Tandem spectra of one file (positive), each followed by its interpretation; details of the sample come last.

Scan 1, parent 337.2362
peakList = {55.0547: (270, "C4H7+"), 67.0545: (470, "C5H7+"), 69.0702: (318, "C5H9+"), 79.0544: (387, "C6H7+"), 81.0700: (979, "C6H9+"), 83.0857: (305, "C6H11+"), 91.0542: (312, "C7H7+"), 93.0699: (808, "C7H9+"), 95.0855: (999, "C7H11+"), 97.0647: (337, "C6H9O+"), 99.0806: (319, "C6H11O+"), 105.0699: (487, "C8H9+"), 107.0854: (539, "C8H11+"), 109.1011: (986, "C8H13+"), 119.0855: (633, "C9H11+"), 121.1012: (974, "C9H13+"), 123.1168: (487, "C9H15+"), 131.0854: (310, "C10H11+"), 133.1007: (422, "C10H13+"), 135.1169: (390, "C10H15+"), 137.0959: (371, "C9H13O+"), 139.1120: (286, "C9H15O+ (C11H18O3 lost)"), 145.1012: (350, "C11H13+ (C9H20O4 lost)"), 147.1169: (514, "C11H15+ (C9H18O4 lost)"), 161.1326: (292, "C12H17+ (C8H16O4 lost)"), 163.1118: (377, "C11H15O+ (C9H18O3 lost)"), 165.0909: (353, "C10H13O2+ (C10H20O2 lost)"), 181.1224: (344, "C11H17O2+ (C9H16O2 lost)"), 217.1339: 396, 249.1597: 281, 276.2312: 354, 289.1535: 286, 301.2141: 808, 319.2270: (539, "C20H31O3+ (H2O lost)"), 320.2220: 320, 337.2391: (563, "C20H33O4+ (precursor)")}
Annotation: Composition C20H33O4+; not identified further. (p = 1.00). Observed at 209 s.

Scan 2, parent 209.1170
peakList = {84.9598: 33, 101.0233: (40, "C4H5O3+ (C8H12 lost)"), 107.0855: (50, "C8H11+ (C4H6O3 lost)"), 109.1011: (29, "C8H13+ (C4H4O3 lost)"), 121.1011: (43, "C9H13+ (C3H4O3 lost)"), 135.0803: (48, "C9H11O+ (C3H6O2 lost)"), 145.1011: (31, "C11H13+ (CH2O2 + H2O lost)"), 149.0961: (638, "C10H13O+ (C2H4O2 lost)"), 150.0994: 28, 163.1117: (646, "C11H15O+ (CH2O2 lost)"), 164.1150: 29, 191.1065: (28, "C12H15O2+ (H2O lost)"), 209.1172: (999, "C12H17O3+ (precursor)")}
Annotation: Composition C12H17O3+; not identified further. (p = 0.99). Observed at 200 s.

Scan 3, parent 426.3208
peakList = {145.1010: (42, "C11H13+"), 147.1167: (40, "C11H15+"), 159.1167: (53, "C12H15+"), 199.1478: (45, "C15H19+"), 213.1636: (74, "C16H21+"), 245.1530: 65, 319.2415: 56, 337.2520: (74, "C24H33O+ (H11NO4 lost)"), 355.2632: (999, "C24H35O2+ (H9NO3 lost)"), 356.2664: 111, 373.2735: (296, "C24H37O3+ (2 H2O + NH3 lost)")}
Annotation: C24H40O5, seen as [M+NH4]+. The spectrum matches cholic acid, C(CC(C)C1CCC2C3C(O)CC4CC(O)CCC4(C)C3CC(O)C12C)C(=O)O (MSI level 2). Regioisomers cannot be ruled out by MS2. (Lipids and lipid-like molecules / Steroids and steroid derivatives). Observed at 205 s.

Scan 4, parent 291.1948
peakList = {55.0547: (100, "C4H7+"), 67.0546: (220, "C5H7+"), 69.0339: (115, "C4H5O+"), 69.0702: (259, "C5H9+"), 79.0544: (218, "C6H7+"), 81.0700: (309, "C6H9+"), 91.0543: (256, "C7H7+"), 93.0700: (360, "C7H9+ (C11H18O3 lost)"), 95.0491: (114, "C6H7O+ (C12H20O2 lost)"), 95.0855: (309, "C7H11+ (C11H16O3 lost)"), 105.0699: (204, "C8H9+ (C10H18O3 lost)"), 107.0494: (110, "C7H7O+ (C11H20O2 lost)"), 107.0855: (264, "C8H11+ (C10H16O3 lost)"), 109.0648: (104, "C7H9O+ (C11H18O2 lost)"), 109.1012: (999, "C8H13+ (C10H14O3 lost)"), 111.0441: (305, "C6H7O2+ (C12H20O lost)"), 117.0699: (166, "C9H9+ (C9H18O3 lost)"), 119.0855: (270, "C9H11+ (C9H16O3 lost)"), 121.1012: (167, "C9H13+ (C9H14O3 lost)"), 127.1119: (112, "C8H15O+ (C10H12O2 lost)"), 129.0547: (560, "C6H9O3+ (C12H18 lost)"), 129.0694: (156, "C10H9+ (C8H18O3 lost)"), 131.0856: (215, "C10H11+ (C8H16O3 lost)"), 133.1011: (352, "C10H13+ (C8H14O3 lost)"), 134.0964: 296, 143.0861: (101, "C11H11+ (C7H16O3 lost)"), 145.1014: (117, "C11H13+ (C7H14O3 lost)"), 147.1170: (127, "C11H15+ (C7H12O3 lost)"), 155.0704: (322, "C8H11O3+ (C10H16 lost)"), 157.1013: (211, "C12H13+ (C6H14O3 lost)"), 171.1169: (112, "C13H15+ (C5H12O3 lost)"), 189.1638: (495, "C14H21+ (C4H6O3 lost)"), 213.1637: (162, "C16H21+ (C2H6O3 lost)"), 217.1225: (130, "C14H17O2+ (C4H10O lost)"), 273.1844: (214, "C18H25O2+ (H2O lost)"), 291.1947: (483, "C18H27O3+ (precursor)")}
Annotation: Composition C18H27O3+; not identified further. (p = 0.99). Observed at 219 s.

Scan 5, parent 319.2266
peakList = {55.0547: (73, "C4H7+"), 67.0545: (90, "C5H7+"), 69.0702: (103, "C5H9+"), 71.0494: (66, "C4H7O+"), 81.0700: (128, "C6H9+"), 83.0857: (71, "C6H11+"), 91.0542: (66, "C7H7+"), 93.0698: (143, "C7H9+"), 95.0855: (202, "C7H11+"), 97.1011: (65, "C7H13+"), 105.0698: (91, "C8H9+"), 107.0854: (136, "C8H11+"), 109.1012: (220, "C8H13+"), 119.0855: (128, "C9H11+"), 121.1011: (136, "C9H13+ (C11H18O3 lost)"), 123.1167: (97, "C9H15+ (C11H16O3 lost)"), 125.0961: (99, "C8H13O+ (C12H18O2 lost)"), 131.0854: (71, "C10H11+ (C10H20O3 lost)"), 133.1011: (150, "C10H13+ (C10H18O3 lost)"), 137.0963: (76, "C9H13O+ (C11H18O2 lost)"), 145.1012: (105, "C11H13+ (C9H18O3 lost)"), 147.1168: (70, "C11H15+ (C9H16O3 lost)"), 149.0962: (168, "C10H13O+ (C10H18O2 lost)"), 159.1169: (83, "C12H15+ (C8H16O3 lost)"), 165.0911: (999, "C10H13O2+ (C10H18O lost)"), 173.1324: (60, "C13H17+ (C7H14O3 lost)"), 177.0912: (120, "C11H13O2+ (C9H18O lost)"), 189.0911: (83, "C12H13O2+ (C8H18O lost)"), 191.1065: (60, "C12H15O2+ (C8H16O lost)"), 203.1064: (234, "C13H15O2+ (C7H16O lost)"), 205.1222: (63, "C13H17O2+ (C7H14O lost)"), 213.0664: 76, 283.1698: 218, 301.1803: 236, 301.2167: (218, "C20H29O2+ (H2O lost)"), 319.2278: (185, "C20H31O3+ (precursor)")}
Annotation: Composition C20H31O3+; not identified further. (p = 0.99). Observed at 207 s.

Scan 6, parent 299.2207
peakList = {55.0546: (243, "C4H7+"), 57.0703: (278, "C4H9+"), 67.0545: (280, "C5H7+"), 69.0702: (886, "C5H9+"), 81.0700: (873, "C6H9+"), 83.0857: (825, "C6H11+"), 87.0442: (260, "C4H7O2+"), 89.0598: 360, 93.0699: (454, "C7H9+"), 95.0855: (999, "C7H11+"), 97.0649: (317, "C6H9O+"), 97.1013: (529, "C7H13+"), 105.0699: (320, "C8H9+ (C9H22O4 lost)"), 107.0856: (559, "C8H11+ (C9H20O4 lost)"), 109.1012: (590, "C8H13+ (C9H18O4 lost)"), 111.0807: (208, "C7H11O+ (C10H20O3 lost)"), 111.1170: (361, "C8H15+ (C9H16O4 lost)"), 119.0855: (310, "C9H11+ (C8H20O4 lost)"), 121.1011: (455, "C9H13+ (C8H18O4 lost)"), 123.1168: (517, "C9H15+ (C8H16O4 lost)"), 133.1012: (429, "C10H13+ (C7H18O4 lost)"), 135.1169: (444, "C10H15+ (C7H16O4 lost)"), 137.1326: (233, "C10H17+ (C7H14O4 lost)"), 147.1169: (478, "C11H15+ (C6H16O4 lost)"), 149.1326: (334, "C11H17+ (C6H14O4 lost)"), 151.1118: (500, "C10H15O+ (C7H16O3 lost)"), 153.1275: (483, "C10H17O+ (C7H14O3 lost)"), 161.1324: (369, "C12H17+ (C5H14O4 lost)"), 165.1274: (248, "C11H17O+ (C6H14O3 lost)"), 179.1428: (273, "C12H19O+ (C5H12O3 lost)"), 217.1955: (433, "C16H25+ (CH6O4 lost)"), 227.1800: (241, "C17H23+ (H8O4 lost)"), 235.2057: (320, "C16H27O+ (CH2O2 + H2O lost)"), 245.1901: (601, "C17H25O+ (3 H2O lost)"), 263.2009: (989, "C17H27O2+ (2 H2O lost)"), 299.2236: (285, "C17H31O4+ (precursor)")}
Annotation: Composition C17H31O4+; not identified further. (p = 1.00). Observed at 214 s.

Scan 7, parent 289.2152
peakList = {57.0703: (150, "C4H9+"), 69.0701: (154, "C5H9+"), 79.0544: (154, "C6H7+"), 81.0699: (213, "C6H9+"), 91.0542: (168, "C7H7+ (C12H22O2 lost)"), 93.0699: (344, "C7H9+ (C12H20O2 lost)"), 95.0855: (286, "C7H11+ (C12H18O2 lost)"), 105.0699: (232, "C8H9+ (C11H20O2 lost)"), 106.0862: 358, 107.0852: (296, "C8H11+ (C11H18O2 lost)"), 109.0648: (355, "C7H9O+ (C12H20O lost)"), 109.1011: (298, "C8H13+ (C11H16O2 lost)"), 119.0855: (298, "C9H11+ (C10H18O2 lost)"), 121.1011: (177, "C9H13+ (C10H16O2 lost)"), 131.0856: (268, "C10H11+ (C9H18O2 lost)"), 133.1011: (232, "C10H13+ (C9H16O2 lost)"), 135.0804: (920, "C9H11O+ (C10H18O lost)"), 137.0960: (223, "C9H13O+ (C10H16O lost)"), 143.0857: (154, "C11H11+ (C8H18O2 lost)"), 145.1010: (307, "C11H13+ (C8H16O2 lost)"), 149.0960: (204, "C10H13O+ (C9H16O lost)"), 150.0912: 210, 151.0756: (160, "C9H11O2+ (C10H18 lost)"), 159.1168: (264, "C12H15+ (C7H14O2 lost)"), 169.1012: 233, 171.1168: (230, "C13H15+ (C6H14O2 lost)"), 173.0962: (385, "C12H13O+ (C7H16O lost)"), 185.1323: (250, "C14H17+ (C5H12O2 lost)"), 187.1117: (238, "C13H15O+ (C6H14O lost)"), 187.1479: (347, "C14H19+ (C5H10O2 lost)"), 211.1480: (302, "C16H19+ (C3H10O2 lost)"), 215.1068: 216, 229.1586: (383, "C16H21O+ (C3H8O lost)"), 271.1431: 186, 271.1693: 302, 289.2153: (999, "C19H29O2+ (precursor)")}
Annotation: Composition C19H29O2+; not identified further. (p = 0.93). Observed at 208 s.

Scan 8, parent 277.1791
peakList = {81.0700: (120, "C6H9+ (C11H16O3 lost)"), 93.0699: (57, "C7H9+ (C10H16O3 lost)"), 95.0855: (66, "C7H11+ (C10H14O3 lost)"), 107.0856: (47, "C8H11+ (C9H14O3 lost)"), 109.0649: (59, "C7H9O+ (C10H16O2 lost)"), 111.0441: (134, "C6H7O2+ (C11H18O lost)"), 121.1012: (57, "C9H13+ (C8H12O3 lost)"), 135.1169: (41, "C10H15+ (C7H10O3 lost)"), 137.0598: (999, "C8H9O2+ (C9H16O lost)"), 138.0631: 41, 147.1169: (51, "C11H15+ (C6H10O3 lost)"), 161.0963: (52, "C11H13O+ (C6H12O2 lost)"), 161.1327: (44, "C12H17+ (C5H8O3 lost)"), 175.1119: (43, "C12H15O+ (C5H10O2 lost)"), 203.1797: (59, "C15H23+ (C2H2O3 lost)"), 231.1744: (68, "C16H23O+ (CH2O2 lost)"), 260.1643: 43, 277.1793: (86, "C17H25O3+ (precursor)")}
Annotation: Composition C17H25O3+; not identified further. (p = 1.00). Observed at 210 s.

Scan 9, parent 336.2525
peakList = {62.0604: (46, "C2H8NO+"), 67.0545: (78, "C5H7+"), 74.0603: (47, "C3H8NO+"), 79.0543: (76, "C6H7+"), 81.0700: (78, "C6H9+"), 91.0542: (66, "C7H7+"), 93.0699: (77, "C7H9+"), 95.0854: (80, "C7H11+"), 105.0699: (44, "C8H9+"), 107.0854: (57, "C8H11+"), 109.1011: (51, "C8H13+"), 114.0913: (106, "C6H12NO+"), 119.0854: (56, "C9H11+"), 121.1011: (45, "C9H13+"), 131.0856: (40, "C10H11+"), 275.1976: 164, 276.2316: (999, "C18H30NO+ (C2H4O2 lost)"), 277.2352: 83, 336.2530: (667, "C20H34NO3+ (precursor)")}
Annotation: Composition C20H34NO3+; not identified further. (p = 1.00). Observed at 205 s.

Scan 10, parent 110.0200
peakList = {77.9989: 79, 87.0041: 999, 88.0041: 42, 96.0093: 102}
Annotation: Unknown. Observed at 217 s.

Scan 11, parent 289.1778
peakList = {71.0494: (103, "C4H7O+"), 81.0700: (164, "C6H9+"), 93.0699: (267, "C7H9+ (C11H16O3 lost)"), 95.0855: (161, "C7H11+ (C11H14O3 lost)"), 105.0699: (119, "C8H9+ (C10H16O3 lost)"), 107.0855: (261, "C8H11+ (C10H14O3 lost)"), 109.0648: (349, "C7H9O+ (C11H16O2 lost)"), 119.0856: (174, "C9H11+ (C9H14O3 lost)"), 121.1011: (142, "C9H13+ (C9H12O3 lost)"), 123.0804: (135, "C8H11O+ (C10H14O2 lost)"), 131.0856: (101, "C10H11+ (C8H14O3 lost)"), 133.1012: (157, "C10H13+ (C8H12O3 lost)"), 135.0804: (999, "C9H11O+ (C9H14O2 lost)"), 137.0961: (234, "C9H13O+ (C9H12O2 lost)"), 145.1012: (209, "C11H13+ (C7H12O3 lost)"), 149.0962: (188, "C10H13O+ (C8H12O2 lost)"), 151.0754: (185, "C9H11O2+ (C9H14O lost)"), 153.0910: (100, "C9H13O2+ (C9H12O lost)"), 157.1012: (134, "C12H13+ (C6H12O3 lost)"), 159.1169: (211, "C12H15+ (C6H10O3 lost)"), 169.1012: (137, "C13H13+ (C5H12O3 lost)"), 171.1168: (141, "C13H15+ (C5H10O3 lost)"), 173.0961: (447, "C12H13O+ (C6H12O2 lost)"), 173.1324: (160, "C13H17+ (C5H8O3 lost)"), 185.1324: (246, "C14H17+ (C4H8O3 lost)"), 187.1117: (239, "C13H15O+ (C5H10O2 lost)"), 189.1272: (101, "C13H17O+ (C5H8O2 lost)"), 211.1481: (203, "C16H19+ (C2H6O3 lost)"), 213.1275: (154, "C15H17O+ (C3H8O2 lost)"), 215.1067: (245, "C14H15O2+ (C4H10O lost)"), 225.1637: (108, "C17H21+ (CH2O2 + H2O lost)"), 228.1260: 341, 229.1589: (345, "C16H21O+ (C2H4O2 lost)"), 257.1646: 795, 258.1720: 530, 271.1690: (214, "C18H23O2+ (H2O lost)")}
Annotation: Composition C18H25O3+; not identified further. (p = 1.00). Observed at 202 s.

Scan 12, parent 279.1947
peakList = {55.0546: (135, "C4H7+"), 67.0545: (156, "C5H7+"), 69.0701: (606, "C5H9+"), 81.0699: (999, "C6H9+ (C11H18O3 lost)"), 83.0855: (209, "C6H11+ (C11H16O3 lost)"), 85.0648: (88, "C5H9O+ (C12H18O2 lost)"), 93.0698: (175, "C7H9+ (C10H18O3 lost)"), 95.0854: (633, "C7H11+ (C10H16O3 lost)"), 97.1011: (279, "C7H13+ (C10H14O3 lost)"), 105.0697: (93, "C8H9+ (C9H18O3 lost)"), 107.0854: (256, "C8H11+ (C9H16O3 lost)"), 109.1011: (457, "C8H13+ (C9H14O3 lost)"), 111.1167: (104, "C8H15+ (C9H12O3 lost)"), 119.0855: (107, "C9H11+ (C8H16O3 lost)"), 121.1011: (223, "C9H13+ (C8H14O3 lost)"), 123.0803: (129, "C8H11O+ (C9H16O2 lost)"), 123.1167: (332, "C9H15+ (C8H12O3 lost)"), 127.0752: (79, "C7H11O2+ (C10H16O lost)"), 133.1010: (105, "C10H13+ (C7H14O3 lost)"), 135.1167: (366, "C10H15+ (C7H12O3 lost)"), 137.1323: (214, "C10H17+ (C7H10O3 lost)"), 141.0909: (129, "C8H13O2+ (C9H14O lost)"), 147.1168: (121, "C11H15+ (C6H12O3 lost)"), 149.1324: (95, "C11H17+ (C6H10O3 lost)"), 151.1116: (96, "C10H15O+ (C7H12O2 lost)"), 159.1167: (135, "C12H15+ (C5H12O3 lost)"), 163.1116: (89, "C11H15O+ (C6H12O2 lost)"), 165.1274: (98, "C11H17O+ (C6H10O2 lost)"), 167.1067: (75, "C10H15O2+ (C7H12O lost)"), 177.1273: (222, "C12H17O+ (C5H10O2 lost)"), 181.1222: (93, "C11H17O2+ (C6H10O lost)"), 191.1792: (175, "C14H23+ (C3H4O3 lost)"), 195.1378: (291, "C12H19O2+ (C5H8O lost)"), 215.1794: (132, "C16H23+ (CH2O2 + H2O lost)"), 233.1897: (78, "C16H25O+ (CH2O2 lost)"), 251.2001: (112, "C16H27O2+ (CO lost)")}
Annotation: Composition C17H27O3+; not identified further. (p = 0.98). Observed at 205 s.

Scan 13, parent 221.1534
peakList = {67.0545: (213, "C5H7+ (C9H14O2 lost)"), 69.0701: (62, "C5H9+ (C9H12O2 lost)"), 79.0543: (190, "C6H7+ (C8H14O2 lost)"), 81.0699: (388, "C6H9+ (C8H12O2 lost)"), 83.0856: (59, "C6H11+ (C8H10O2 lost)"), 85.0648: (120, "C5H9O+ (C9H12O lost)"), 87.0440: (62, "C4H7O2+ (C10H14 lost)"), 91.0541: (142, "C7H7+ (C7H14O2 lost)"), 93.0698: (358, "C7H9+ (C7H12O2 lost)"), 95.0490: (65, "C6H7O+ (C8H14O lost)"), 95.0855: (274, "C7H11+ (C7H10O2 lost)"), 99.0804: (314, "C6H11O+ (C8H10O lost)"), 105.0700: (146, "C8H9+ (C6H12O2 lost)"), 107.0854: (171, "C8H11+ (C6H10O2 lost)"), 111.0804: (174, "C7H11O+ (C7H10O lost)"), 117.0697: (114, "C9H9+ (C5H12O2 lost)"), 119.0856: (263, "C9H11+ (C5H10O2 lost)"), 121.0644: (68, "C8H9O+ (C6H12O lost)"), 121.1011: (146, "C9H13+ (C5H8O2 lost)"), 123.0803: (378, "C8H11O+ (C6H10O lost)"), 129.0699: 80, 133.1013: (146, "C10H13+ (C4H8O2 lost)"), 135.0800: (110, "C9H11O+ (C5H10O lost)"), 137.0961: (133, "C9H13O+ (C5H8O lost)"), 139.0752: (97, "C8H11O2+ (C6H10 lost)"), 143.0855: (84, "C11H11+ (C3H10O2 lost)"), 147.1167: (78, "C11H15+ (C3H6O2 lost)"), 159.1163: (69, "C12H15+ (C2H6O2 lost)"), 161.1323: (244, "C12H17+ (C2H4O2 lost)"), 175.1480: (557, "C13H19+ (CH2O2 lost)"), 185.1324: (335, "C14H17+ (2 H2O lost)"), 203.1431: (857, "C14H19O+ (H2O lost)"), 204.1469: 57, 221.1536: (999, "C14H21O2+ (precursor)")}
Annotation: Composition C14H21O2+; not identified further. (p = 1.00). Observed at 207 s.

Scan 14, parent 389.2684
peakList = {81.0700: (68, "C6H9+"), 89.0598: 58, 93.0699: (60, "C7H9+"), 95.0855: (67, "C7H11+"), 105.0699: (65, "C8H9+"), 107.0856: (72, "C8H11+"), 119.0855: (45, "C9H11+"), 121.1012: (71, "C9H13+"), 123.0804: (82, "C8H11O+"), 125.0962: (146, "C8H13O+"), 130.0652: 60, 135.0804: (124, "C9H11O+"), 145.1012: (194, "C11H13+"), 147.1168: (150, "C11H15+"), 157.1010: (41, "C12H13+"), 159.1169: (58, "C12H15+"), 161.1322: (47, "C12H17+"), 173.0959: (44, "C12H13O+"), 199.1482: (50, "C15H19+ (C9H18O4 lost)"), 227.1428: (128, "C16H19O+ (C8H18O3 lost)"), 231.1742: (56, "C16H23O+ (C8H14O3 lost)"), 239.1431: 60, 243.1389: (73, "C16H19O2+ (C8H18O2 lost)"), 245.1536: (227, "C16H21O2+ (C8H16O2 lost)"), 251.1540: 43, 253.1587: 44, 255.1492: 76, 271.1689: (104, "C18H23O2+ (C6H14O2 lost)"), 307.2410: (57, "C23H31+ (CH6O4 lost)"), 317.2265: (60, "C24H29+ (H8O4 lost)"), 335.2368: (290, "C24H31O+ (3 H2O lost)"), 353.2479: (999, "C24H33O2+ (2 H2O lost)"), 354.2509: 118, 371.2584: (534, "C24H35O3+ (H2O lost)"), 372.2909: 60}
Annotation: Composition C24H37O4+; not identified further. Likely class: Steroids and steroid derivatives. (p = 1.00). Observed at 201 s.

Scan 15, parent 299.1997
peakList = {67.0546: (117, "C5H7+"), 69.0702: (85, "C5H9+"), 79.0544: (94, "C6H7+"), 81.0700: (166, "C6H9+"), 87.0442: (318, "C4H7O2+"), 89.0598: 299, 91.0541: (120, "C7H7+"), 93.0700: (145, "C7H9+"), 95.0855: (186, "C7H11+"), 105.0700: (159, "C8H9+ (C12H18O2 lost)"), 107.0854: (104, "C8H11+ (C12H16O2 lost)"), 109.1013: (85, "C8H13+ (C12H14O2 lost)"), 117.0697: (118, "C9H9+ (C11H18O2 lost)"), 119.0855: (157, "C9H11+ (C11H16O2 lost)"), 121.1012: (124, "C9H13+ (C11H14O2 lost)"), 129.0701: (140, "C10H9+ (C10H18O2 lost)"), 131.0857: (125, "C10H11+ (C10H16O2 lost)"), 133.0861: 167, 133.1009: (116, "C10H13+ (C10H14O2 lost)"), 143.0854: (179, "C11H11+ (C9H16O2 lost)"), 145.1013: (227, "C11H13+ (C9H14O2 lost)"), 147.1168: (94, "C11H15+ (C9H12O2 lost)"), 157.1013: (126, "C12H13+ (C8H14O2 lost)"), 159.1170: (108, "C12H15+ (C8H12O2 lost)"), 169.1014: (83, "C13H13+ (C7H14O2 lost)"), 171.1164: (151, "C13H15+ (C7H12O2 lost)"), 183.1166: (123, "C14H15+ (C6H12O2 lost)"), 185.1328: (98, "C14H17+ (C6H10O2 lost)"), 197.1332: (98, "C15H17+ (C5H10O2 lost)"), 233.1537: (88, "C15H21O2+ (C5H6 lost)"), 239.1790: (130, "C18H23+ (C2H4O2 lost)"), 253.1948: (82, "C19H25+ (CH2O2 lost)"), 263.1788: (84, "C20H23+ (2 H2O lost)"), 281.1896: (137, "C20H25O+ (H2O lost)"), 283.1759: 139, 299.2001: (999, "C20H27O2+ (precursor)")}
Annotation: Composition C20H27O2+; not identified further. (p = 1.00). Observed at 220 s.

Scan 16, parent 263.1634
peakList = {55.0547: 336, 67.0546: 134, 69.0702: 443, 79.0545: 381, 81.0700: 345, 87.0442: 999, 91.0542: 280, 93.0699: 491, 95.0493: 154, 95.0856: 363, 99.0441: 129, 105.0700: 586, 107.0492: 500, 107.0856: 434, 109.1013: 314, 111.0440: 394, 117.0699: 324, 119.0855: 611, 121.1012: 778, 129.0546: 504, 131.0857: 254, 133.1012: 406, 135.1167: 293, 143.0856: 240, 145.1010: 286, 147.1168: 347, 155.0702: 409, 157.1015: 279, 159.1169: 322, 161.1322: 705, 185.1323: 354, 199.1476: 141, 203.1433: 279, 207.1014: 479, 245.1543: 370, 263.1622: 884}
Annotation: Unassigned. Observed at 207 s.

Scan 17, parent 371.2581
peakList = {67.0546: (124, "C5H7+"), 73.0288: (127, "C3H5O2+"), 79.0543: (115, "C6H7+"), 81.0701: (236, "C6H9+"), 89.0598: 747, 91.0542: (124, "C7H7+"), 93.0699: (194, "C7H9+"), 94.0651: 303, 95.0854: (167, "C7H11+"), 105.0697: (197, "C8H9+"), 107.0855: (173, "C8H11+"), 109.1013: (128, "C8H13+"), 119.0855: (180, "C9H11+"), 121.1012: (165, "C9H13+"), 123.0807: (99, "C8H11O+"), 130.0653: 157, 131.0857: (135, "C10H11+"), 133.0859: 413, 133.1011: (165, "C10H13+"), 135.0804: (140, "C9H11O+"), 135.1168: (98, "C10H15+"), 143.0856: (109, "C11H11+"), 145.1012: (320, "C11H13+"), 147.1168: (222, "C11H15+"), 157.1014: (124, "C12H13+"), 159.1170: (150, "C12H15+"), 185.1323: (102, "C14H17+ (C10H18O3 lost)"), 200.0918: 368, 211.1483: (111, "C16H19+ (C8H16O3 lost)"), 243.1393: 128, 245.1530: (160, "C16H21O2+ (C8H14O lost)"), 255.1491: 195, 335.2372: (336, "C24H31O+ (2 H2O lost)"), 353.2148: 112, 353.2490: (999, "C24H33O2+ (H2O lost)"), 371.2595: (699, "C24H35O3+ (precursor)")}
Annotation: Composition C24H35O3+; not identified further. Likely class: Steroids and steroid derivatives. Possibly formed in the source. (p = 1.00) Possibly an in-source product of scan 14. Observed at 201 s.

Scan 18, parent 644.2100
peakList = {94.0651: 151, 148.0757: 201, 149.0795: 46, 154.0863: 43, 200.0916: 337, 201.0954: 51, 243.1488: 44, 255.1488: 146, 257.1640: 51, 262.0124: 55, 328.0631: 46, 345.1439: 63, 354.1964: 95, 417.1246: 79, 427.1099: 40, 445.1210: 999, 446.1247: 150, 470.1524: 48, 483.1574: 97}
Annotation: Unassigned. Observed at 200 s.

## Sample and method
Source given for the study: environmental samples
Mass spectrometer: Q Exactive
Preparation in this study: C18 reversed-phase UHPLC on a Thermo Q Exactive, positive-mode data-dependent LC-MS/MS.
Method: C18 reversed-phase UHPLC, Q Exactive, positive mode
Title: EMP 500 Metabolomics
